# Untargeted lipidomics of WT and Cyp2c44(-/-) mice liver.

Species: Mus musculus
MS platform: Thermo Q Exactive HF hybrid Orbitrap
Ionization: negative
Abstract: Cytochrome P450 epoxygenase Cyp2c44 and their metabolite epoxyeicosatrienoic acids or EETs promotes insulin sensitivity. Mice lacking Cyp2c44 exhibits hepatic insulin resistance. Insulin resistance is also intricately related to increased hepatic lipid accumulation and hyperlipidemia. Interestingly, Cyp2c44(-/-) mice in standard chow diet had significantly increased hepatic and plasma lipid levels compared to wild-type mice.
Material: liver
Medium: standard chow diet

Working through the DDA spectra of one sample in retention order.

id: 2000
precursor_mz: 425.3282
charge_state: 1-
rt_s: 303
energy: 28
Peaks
425.3278=1000 (precursor)
87.0089=104 (C3H3O3-)
363.3285=95 (C24H43O2- (CH2O3 lost))
407.3173=93 (C25H43O4- (H2O lost))
379.3227=89 (C24H43O3- (CH2O2 lost))
389.3067=70 (C25H41O3- (2 H2O lost))
339.2913=44 (C21H39O3- (C4H6O2 lost))
381.3391=17 (C24H45O3- (CO2 lost))
57.0348=13 (C3H5O-)
337.3125=8 (C22H41O2- (C3H4O3 lost))
59.0141=8 (C2H3O2-)
380.3249=8
408.3200=7
364.3307=6
Annotation: The ion is C25H45O5-.

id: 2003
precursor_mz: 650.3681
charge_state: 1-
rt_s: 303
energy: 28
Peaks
255.2333=1000 (C16H31O2-)
650.3669=710 (precursor)
122.9855=365 (C2H4O4P-)
111.0456=257 (C6H7O2-)
113.0248=235 (C5H5O3-)
155.0349=207 (C7H7O4-)
61.9882=203
112.9856=192
152.9960=157 (C3H6O5P-)
137.0245=153 (C7H5O3-)
591.2947=130 (C28H48O11P- (C3H9N lost))
78.9586=119 (O3P-)
187.0609=95 (C8H11O5-)
300.9598=80
Annotation: The ion is C31H57NO11P-.

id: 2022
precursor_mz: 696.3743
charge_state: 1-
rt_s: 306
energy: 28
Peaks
255.2335=1000 (C16H31O2-)
149.0610=408 (C9H9O2-)
123.0456=308 (C7H7O2-)
452.2780=267 (C21H43NO7P-)
696.3641=199
112.9859=164
196.0383=114 (C5H11NO5P-)
78.9586=113 (O3P-)
61.9881=89
678.3619=88 (C32H57NO12P- (H2O lost))
140.0119=84 (C2H7NO4P-)
68.9949=74
256.2372=68
152.9960=67 (C3H6O5P-)
Annotation: The ion is C32H59NO13P-. Another ion of the same compound would help confirm this.
